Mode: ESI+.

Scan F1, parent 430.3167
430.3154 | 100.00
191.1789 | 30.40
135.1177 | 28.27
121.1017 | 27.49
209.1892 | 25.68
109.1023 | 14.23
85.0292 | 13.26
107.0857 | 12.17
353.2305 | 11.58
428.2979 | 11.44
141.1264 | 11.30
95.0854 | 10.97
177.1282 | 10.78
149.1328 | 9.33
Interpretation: Composition C23H44NO6+; not identified further. Likely class: Fatty Acyls. Estimated probability 0.95. It comes off at 309 s.

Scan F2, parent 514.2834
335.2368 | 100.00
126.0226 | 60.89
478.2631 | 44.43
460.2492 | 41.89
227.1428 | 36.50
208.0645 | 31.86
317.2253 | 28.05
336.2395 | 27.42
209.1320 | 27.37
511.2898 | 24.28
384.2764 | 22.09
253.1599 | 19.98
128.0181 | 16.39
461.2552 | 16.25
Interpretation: Composition C26H44NO7S+; not identified further. Likely class: Steroids and steroid derivatives. Estimated probability 1.00. It comes off at 253 s.

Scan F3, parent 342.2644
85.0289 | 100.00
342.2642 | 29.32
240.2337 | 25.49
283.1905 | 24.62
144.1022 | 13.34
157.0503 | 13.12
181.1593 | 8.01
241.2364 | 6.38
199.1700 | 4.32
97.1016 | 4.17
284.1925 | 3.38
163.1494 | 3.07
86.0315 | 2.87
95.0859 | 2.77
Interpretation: CAR 12:1, C19H35NO4, [M+H]+; acylcarnitine by its class-specific fragments. Double-bond position and branching are not determined. It comes off at 315 s.

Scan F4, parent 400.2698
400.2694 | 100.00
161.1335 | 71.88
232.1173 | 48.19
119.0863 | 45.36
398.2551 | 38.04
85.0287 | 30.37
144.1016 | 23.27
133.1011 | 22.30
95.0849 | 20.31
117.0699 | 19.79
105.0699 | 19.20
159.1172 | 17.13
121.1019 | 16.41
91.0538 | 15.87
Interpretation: Assigned ions: 232.1173 C10H18NO5+, 161.1335 C12H17+, 119.0863 C9H11+. [M+H]+ of CAR 14:2;O2, C21H37NO6 (rule-based lipid annotation). It comes off at 243 s.

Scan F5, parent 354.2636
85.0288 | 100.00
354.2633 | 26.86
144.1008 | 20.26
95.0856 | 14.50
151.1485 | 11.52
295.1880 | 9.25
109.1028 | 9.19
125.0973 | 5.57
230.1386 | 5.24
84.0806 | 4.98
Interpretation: Main product ions: 151.1485 C11H19+, 95.0856 C7H11+, 85.0288 C4H5O2+. Composition C20H36NO4+; not identified further. Likely class: Fatty Acyls. Estimated probability 1.00. It comes off at 314 s.

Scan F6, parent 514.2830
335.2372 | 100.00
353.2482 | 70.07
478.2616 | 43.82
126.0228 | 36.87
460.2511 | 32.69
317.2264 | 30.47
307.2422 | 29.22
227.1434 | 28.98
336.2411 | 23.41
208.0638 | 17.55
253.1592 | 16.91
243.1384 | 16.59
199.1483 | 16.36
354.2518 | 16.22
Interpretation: Composition C26H44NO7S+; not identified further. Likely class: Steroids and steroid derivatives. Estimated probability 1.00. It comes off at 255 s.

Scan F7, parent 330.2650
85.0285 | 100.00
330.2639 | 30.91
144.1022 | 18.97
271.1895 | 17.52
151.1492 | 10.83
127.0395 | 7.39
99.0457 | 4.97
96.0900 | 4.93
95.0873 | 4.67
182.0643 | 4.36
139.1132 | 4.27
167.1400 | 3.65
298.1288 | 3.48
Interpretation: Main product ions: 144.1022 C7H14NO2+, 85.0285 C4H5O2+. Level 3: CAR 11:0 | C18H35NO4 | [M+H]+. The spectrum gives chain length, not branching or attachment site. It comes off at 306 s.

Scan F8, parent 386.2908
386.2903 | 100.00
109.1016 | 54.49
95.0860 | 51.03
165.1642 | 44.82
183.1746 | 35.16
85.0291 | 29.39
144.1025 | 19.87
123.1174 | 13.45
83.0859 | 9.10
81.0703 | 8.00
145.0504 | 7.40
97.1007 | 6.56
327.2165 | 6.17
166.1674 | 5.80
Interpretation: acylcarnitine; CAR 14:1;O; C21H39NO5; [M+H]+. It comes off at 320 s.

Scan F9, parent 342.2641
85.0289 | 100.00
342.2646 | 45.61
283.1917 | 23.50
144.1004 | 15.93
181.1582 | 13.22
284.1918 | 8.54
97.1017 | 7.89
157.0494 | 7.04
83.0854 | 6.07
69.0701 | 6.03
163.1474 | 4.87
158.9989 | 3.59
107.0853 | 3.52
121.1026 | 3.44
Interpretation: Composition C19H36NO4+; not identified further. Likely class: Fatty Acyls. Estimated probability 1.00. It comes off at 314 s.

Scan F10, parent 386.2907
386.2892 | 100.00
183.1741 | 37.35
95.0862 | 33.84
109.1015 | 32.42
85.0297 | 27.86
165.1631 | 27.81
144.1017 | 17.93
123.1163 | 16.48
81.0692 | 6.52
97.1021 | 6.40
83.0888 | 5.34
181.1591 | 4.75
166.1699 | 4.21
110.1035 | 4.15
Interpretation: [M+H]+ of CAR 14:1;O, C21H39NO5 (rule-based lipid annotation). The places of the oxygens and of any double bond are not determined. It comes off at 322 s.

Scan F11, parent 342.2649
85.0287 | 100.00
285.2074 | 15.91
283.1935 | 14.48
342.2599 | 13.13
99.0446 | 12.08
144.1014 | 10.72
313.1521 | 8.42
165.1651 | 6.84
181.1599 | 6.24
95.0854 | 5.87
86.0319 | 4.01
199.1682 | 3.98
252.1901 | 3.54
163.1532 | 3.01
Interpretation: Composition C19H36NO4+; not identified further. Likely class: Fatty Acyls. Estimated probability 1.00. It comes off at 324 s.

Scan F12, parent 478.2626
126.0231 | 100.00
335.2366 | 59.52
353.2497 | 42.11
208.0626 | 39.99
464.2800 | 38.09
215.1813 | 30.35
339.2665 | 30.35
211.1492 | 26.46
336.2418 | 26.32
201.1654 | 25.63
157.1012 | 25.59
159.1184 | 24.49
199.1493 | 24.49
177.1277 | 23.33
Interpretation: Peaks explained: 353.2497 C24H33O2+, 335.2366 C24H31O+, 211.1492 C16H19+, 126.0231 C2H8NO3S+. Tentative composition C26H40NO5S+. Likely class: Steroids and steroid derivatives. Estimated probability 0.88. It comes off at 260 s.

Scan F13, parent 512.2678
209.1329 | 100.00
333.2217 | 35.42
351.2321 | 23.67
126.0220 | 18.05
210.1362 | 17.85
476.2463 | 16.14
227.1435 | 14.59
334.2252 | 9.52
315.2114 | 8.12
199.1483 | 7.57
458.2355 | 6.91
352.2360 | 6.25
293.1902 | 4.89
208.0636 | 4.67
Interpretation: C26H42NO7S+; most likely C26H41NO7S as [M+H]+. No structure assigned. Likely class: Steroids and steroid derivatives. Estimated probability 0.77. It comes off at 239 s.
Ranked candidates for C26H41NO7S [M+H]+: CC(CCC(=O)NCCS(=O)(=O)O)C1CCC2C3C(O)CC4=CC(=O)CCC4(C)C3CC(O)C12C (in silico): 11% | not listed: 89%

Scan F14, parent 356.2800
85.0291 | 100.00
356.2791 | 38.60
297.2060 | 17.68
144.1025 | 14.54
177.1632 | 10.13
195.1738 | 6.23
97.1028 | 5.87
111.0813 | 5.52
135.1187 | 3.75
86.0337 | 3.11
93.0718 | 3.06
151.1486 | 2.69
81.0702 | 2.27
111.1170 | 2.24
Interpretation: Peaks explained: 297.2060 C17H29O4+, 85.0291 C4H5O2+. Level 3: CAR 13:1 | C20H37NO4 | [M+H]+. It comes off at 330 s.

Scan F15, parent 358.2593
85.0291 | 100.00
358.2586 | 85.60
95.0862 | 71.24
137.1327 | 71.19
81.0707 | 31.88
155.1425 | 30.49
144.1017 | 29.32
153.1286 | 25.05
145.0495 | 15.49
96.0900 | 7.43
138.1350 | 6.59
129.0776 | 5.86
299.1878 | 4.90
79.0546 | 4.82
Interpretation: CAR 12:1;O, C19H35NO5, [M+H]+; acylcarnitine by its class-specific fragments. It comes off at 283 s.

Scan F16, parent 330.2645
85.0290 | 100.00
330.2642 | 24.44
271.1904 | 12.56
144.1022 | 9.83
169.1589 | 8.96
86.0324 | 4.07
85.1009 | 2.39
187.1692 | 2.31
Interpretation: Main product ions: 271.1904 C15H27O4+, 169.1589 C11H21O+, 144.1022 C7H14NO2+, 85.0290 C4H5O2+. Lipid: CAR 11:0 (C18H35NO4, [M+H]+). Branching and the place of the chain on the backbone are not determined. It comes off at 312 s.

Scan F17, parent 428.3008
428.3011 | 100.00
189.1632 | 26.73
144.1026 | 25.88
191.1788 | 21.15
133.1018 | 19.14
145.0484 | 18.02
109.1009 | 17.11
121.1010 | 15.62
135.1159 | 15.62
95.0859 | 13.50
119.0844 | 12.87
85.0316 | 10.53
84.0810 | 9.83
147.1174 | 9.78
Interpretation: Composition C23H42NO6+; not identified further. Estimated probability 0.99. It comes off at 280 s.

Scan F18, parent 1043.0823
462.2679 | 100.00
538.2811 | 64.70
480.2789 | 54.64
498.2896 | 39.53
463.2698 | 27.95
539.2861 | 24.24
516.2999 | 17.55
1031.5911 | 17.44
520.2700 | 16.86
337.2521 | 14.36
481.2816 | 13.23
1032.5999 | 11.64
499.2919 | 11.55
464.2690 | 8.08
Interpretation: Unassigned. It comes off at 274 s.

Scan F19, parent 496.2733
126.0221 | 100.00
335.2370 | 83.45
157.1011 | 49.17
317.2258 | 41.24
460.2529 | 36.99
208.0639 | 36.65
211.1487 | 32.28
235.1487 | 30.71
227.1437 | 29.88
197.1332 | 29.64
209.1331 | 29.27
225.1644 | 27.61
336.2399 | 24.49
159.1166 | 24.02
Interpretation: Assigned ions: 460.2529 C26H38NO4S+, 335.2370 C24H31O+, 317.2258 C24H29+, 208.0639 C7H14NO4S+, 157.1011 C12H13+, 126.0221 C2H8NO3S+. Composition C26H42NO6S+; not identified further. Likely class: Steroids and steroid derivatives. Estimated probability 1.00. It comes off at 242 s.

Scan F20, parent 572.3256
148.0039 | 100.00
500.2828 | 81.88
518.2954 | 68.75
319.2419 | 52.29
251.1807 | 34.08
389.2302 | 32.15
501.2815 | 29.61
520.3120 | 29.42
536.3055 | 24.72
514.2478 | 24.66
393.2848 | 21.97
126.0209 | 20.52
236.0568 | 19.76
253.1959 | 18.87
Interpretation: Composition C29H50NO8S+; not identified further. Likely class: Steroids and steroid derivatives. Estimated probability 0.98. It comes off at 294 s.

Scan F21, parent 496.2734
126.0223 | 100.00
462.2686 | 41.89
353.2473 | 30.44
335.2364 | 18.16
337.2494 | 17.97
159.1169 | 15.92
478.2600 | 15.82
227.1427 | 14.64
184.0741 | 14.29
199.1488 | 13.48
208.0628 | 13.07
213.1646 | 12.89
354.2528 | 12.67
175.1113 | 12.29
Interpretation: Fragment formulas: 353.2473 C24H33O2+, 335.2364 C24H31O+, 126.0223 C2H8NO3S+. Composition C26H42NO6S+; not identified further. Likely class: Steroids and steroid derivatives. Estimated probability 1.00. It comes off at 256 s.

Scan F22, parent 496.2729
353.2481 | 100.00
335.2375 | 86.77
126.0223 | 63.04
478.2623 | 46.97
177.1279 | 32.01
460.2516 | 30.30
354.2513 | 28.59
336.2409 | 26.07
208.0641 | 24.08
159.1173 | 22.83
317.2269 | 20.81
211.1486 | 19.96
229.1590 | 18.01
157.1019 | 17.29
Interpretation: Composition C26H42NO6S+; not identified further. Likely class: Steroids and steroid derivatives. Estimated probability 1.00. It comes off at 259 s.

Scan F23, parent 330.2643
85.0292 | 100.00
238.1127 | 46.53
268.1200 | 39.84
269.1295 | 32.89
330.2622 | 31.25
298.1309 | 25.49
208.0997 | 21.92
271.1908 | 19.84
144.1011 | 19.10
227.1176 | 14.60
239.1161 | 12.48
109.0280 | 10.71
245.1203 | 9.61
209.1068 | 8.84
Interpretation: CAR 11:0, C18H35NO4, [M+H]+; acylcarnitine by its class-specific fragments. Branching and the place of the chain on the backbone are not determined. It comes off at 309 s.

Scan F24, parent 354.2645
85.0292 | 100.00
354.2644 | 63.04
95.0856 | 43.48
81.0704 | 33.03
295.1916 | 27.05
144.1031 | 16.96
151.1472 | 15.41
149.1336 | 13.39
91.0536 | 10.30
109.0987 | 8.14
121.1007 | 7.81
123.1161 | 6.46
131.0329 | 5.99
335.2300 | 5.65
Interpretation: Fragments: 95.0856 C7H11+, 85.0292 C4H5O2+. [M+H]+ of CAR 13:2, C20H35NO4 (rule-based lipid annotation). The chain is known only by its carbons and double bonds. It comes off at 316 s.

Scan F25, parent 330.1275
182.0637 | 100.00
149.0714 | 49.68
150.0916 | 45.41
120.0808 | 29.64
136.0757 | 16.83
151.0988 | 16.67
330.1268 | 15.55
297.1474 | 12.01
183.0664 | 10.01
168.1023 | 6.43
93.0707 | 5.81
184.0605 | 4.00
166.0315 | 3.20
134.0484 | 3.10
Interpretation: [M+H]+, C17H19N3O2S, COc1ccc2nc(SCc3ncc(C)c(OC)c3C)[nH]c2c1, Ufiprazole [level 2]. Belongs to Organoheterocyclic compounds > Benzimidazoles. It comes off at 228 s.

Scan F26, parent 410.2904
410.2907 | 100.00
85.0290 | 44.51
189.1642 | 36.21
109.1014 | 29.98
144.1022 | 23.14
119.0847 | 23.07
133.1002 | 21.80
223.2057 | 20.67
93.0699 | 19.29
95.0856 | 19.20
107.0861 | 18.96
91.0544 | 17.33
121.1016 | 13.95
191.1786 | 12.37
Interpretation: [M+H]+ of CAR 16:3;O, C23H39NO5 (rule-based lipid annotation). It comes off at 332 s.

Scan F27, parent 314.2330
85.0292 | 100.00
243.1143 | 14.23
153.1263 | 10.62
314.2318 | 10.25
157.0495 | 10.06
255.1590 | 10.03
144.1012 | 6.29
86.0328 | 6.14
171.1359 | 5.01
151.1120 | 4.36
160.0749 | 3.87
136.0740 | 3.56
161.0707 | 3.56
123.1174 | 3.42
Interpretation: Fragment formulas: 255.1590 C14H23O4+, 157.0495 C7H9O4+, 85.0292 C4H5O2+. CAR 10:1, C17H31NO4, [M+H]+; acylcarnitine by its class-specific fragments. It comes off at 278 s.

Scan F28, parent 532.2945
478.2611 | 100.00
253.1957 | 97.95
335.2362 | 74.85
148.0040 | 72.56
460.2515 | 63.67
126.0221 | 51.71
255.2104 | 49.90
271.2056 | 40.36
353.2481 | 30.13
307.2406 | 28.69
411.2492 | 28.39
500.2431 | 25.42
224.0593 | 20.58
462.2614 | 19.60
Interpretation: Fragments: 460.2515 C26H38NO4S+, 335.2362 C24H31O+, 253.1957 C19H25+. Composition C26H46NO8S+; not identified further. Likely class: Steroids and steroid derivatives. Estimated probability 0.99. It comes off at 256 s.

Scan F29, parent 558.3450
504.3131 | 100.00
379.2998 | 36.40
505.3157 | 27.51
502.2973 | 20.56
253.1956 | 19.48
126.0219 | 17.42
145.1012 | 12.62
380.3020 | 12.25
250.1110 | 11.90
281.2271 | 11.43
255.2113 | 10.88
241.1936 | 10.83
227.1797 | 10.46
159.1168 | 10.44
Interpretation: Level 3: related to the [M+H]+ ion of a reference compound, CC(CCC(O)C(C)C(=O)NCCS(=O)(=O)O)C1CCC2C3C(O)CC4CC(O)CCC4(C)C3CC(O)C12C, with -O (-15.9949 Da). 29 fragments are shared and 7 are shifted. Likely C29H51NO7S, observed as [M+H]+. Reads as one oxygen fewer (a deoxy form). The link is tentative. It comes off at 312 s.

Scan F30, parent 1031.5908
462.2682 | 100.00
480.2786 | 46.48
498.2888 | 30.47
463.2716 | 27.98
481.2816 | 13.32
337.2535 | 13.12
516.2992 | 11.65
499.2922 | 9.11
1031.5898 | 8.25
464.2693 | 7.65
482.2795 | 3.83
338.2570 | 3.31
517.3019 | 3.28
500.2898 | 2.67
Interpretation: Composition C52H91N2O14S2+; not identified further. Likely class: Steroids and steroid derivatives. Estimated probability 1.00. It comes off at 267 s.

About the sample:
Source: Acinonyx jubatus
Acquired on: maXis
Study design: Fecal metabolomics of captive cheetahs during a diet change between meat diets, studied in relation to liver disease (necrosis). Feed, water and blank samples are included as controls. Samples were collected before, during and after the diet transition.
Material: feces
Treatment: original diet (Special Beef)
Method: C18 positive ESI maXis
Health: healthy
Study: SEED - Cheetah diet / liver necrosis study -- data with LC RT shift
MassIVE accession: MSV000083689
